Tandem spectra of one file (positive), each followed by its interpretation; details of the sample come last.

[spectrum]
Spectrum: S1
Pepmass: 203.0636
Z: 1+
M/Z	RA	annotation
96.937	0.05
159.092	0.08	C10H11N2+ (loss of CS)
163.034	0.16	C8H7N2S+ (loss of C3H4)
170.084	0.05	C11H10N2+•
188.041	0.17	C10H8N2S+•
203.063	1.00	precursor
ID: Ion formula C11H11N2S+; adduct and structure open. Estimated probability 0.97. tR 12.1 min.
Structure candidates for C11H10N2S [M+H]+, most likely first: 1,6-dimethyl-[1,3]thiazolo[3,2-a]benzimidazole, Cc1ccc2c(c1)nc1scc(C)n12, p=13%; Cc1ccc2nc3scc(C)n3c2c1 (in silico), p=5%; other, p=82%

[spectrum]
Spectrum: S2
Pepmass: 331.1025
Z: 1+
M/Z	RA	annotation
81.034	0.34	C5H5O+
97.029	0.22	C5H5O2+
99.043	0.05
105.032	0.06
109.029	1.00	C6H5O2+
110.033	0.18
127.040	0.86	C6H7O3+
128.043	0.07
139.042	0.05
149.059	0.13
169.052	0.05
ID: Ion formula C14H19O9+; adduct and structure open. Estimated probability 1.00. tR 5.0 min.
Structure candidates for C14H20O10 [M+H-H2O]+, most likely first: CC(=O)OCC1OC(O)C(OC(C)=O)C(OC(C)=O)C1OC(C)=O, p=18%; other, p=82%

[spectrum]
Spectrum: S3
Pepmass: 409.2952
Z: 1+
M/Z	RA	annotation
105.069	0.12	C8H9+
107.087	0.11	C8H11+
109.101	0.10	C8H13+
131.085	0.13	C10H11+
145.101	0.18	C11H13+
147.119	0.15
149.134	0.25	C11H17+
159.116	0.16
161.130	0.19
163.147	0.12
173.133	0.10	C13H17+
199.147	0.13
201.164	0.13	C15H21+
215.179	0.19	C16H23+
245.155	0.16
255.211	0.10
309.257	0.24	C23H33+
310.263	0.12
319.245	0.12
337.251	0.10
355.264	1.00	C24H35O2+ (loss of 3 H2O)
356.268	0.22
ID: Ion formula C24H41O5+; adduct and structure open. Estimated probability 1.00. tR 5.5 min.
Structure candidates for C24H40O5 [M+H]+, most likely first: Muricholic acid, CC(CCC(=O)O)C1CCC2C3C(O)C(O)C4CC(O)CCC4(C)C3CCC12C, p=11%; cholic acid, CC(CCC(=O)O)C1CCC2C3C(O)CC4CC(O)CCC4(C)C3CC(O)C12C, p=7%; 1,3,12-Trihydroxycholan-24-oic acid, CC(CCC(=O)O)C1CCC2C3CCC4CC(O)CC(O)C4(C)C3CC(O)C12C, p=6%; 6a,12a-Dihydroxylithocholic acid, CC(CCC(=O)O)C1CCC2C3CC(O)C4CC(O)CCC4(C)C3CC(O)C12C, p=3%; other, p=73%

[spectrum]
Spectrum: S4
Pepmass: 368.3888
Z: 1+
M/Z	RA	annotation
102.093	0.08	C5H12NO+
284.295	0.07	C18H38NO+ (loss of C6H12)
368.388	1.00	precursor
ID: Ion formula C24H50NO+; adduct and structure open. Estimated probability 0.99. tR 10.5 min.

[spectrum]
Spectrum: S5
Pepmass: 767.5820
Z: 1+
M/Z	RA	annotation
135.116	0.04
161.133	0.04	C12H17+
175.152	0.02
195.139	0.02
215.180	0.02
219.177	0.02
221.150	0.02
235.170	0.05	C15H23O2+
247.174	0.04
249.187	0.03
321.260	0.04
339.271	0.13	C24H35O+
340.273	0.04
343.262	0.06
357.280	1.00	C24H37O2+
358.284	0.27
359.285	0.04
375.288	0.09
ID: Ion formula C48H79O7+; adduct and structure open. This ion alone may not settle the call. Estimated probability 0.96. tR 5.8 min.

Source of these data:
Organism or sample type: Acinonyx jubatus
Instrument: maXis
Preparation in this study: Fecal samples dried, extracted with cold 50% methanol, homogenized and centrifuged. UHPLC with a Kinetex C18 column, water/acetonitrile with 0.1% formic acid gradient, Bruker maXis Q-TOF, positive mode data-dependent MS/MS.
Treatment: beef-only diet
Material: feces
Extract: 50% methanol
Method: C18 UHPLC, maXis Q-TOF, positive mode
Data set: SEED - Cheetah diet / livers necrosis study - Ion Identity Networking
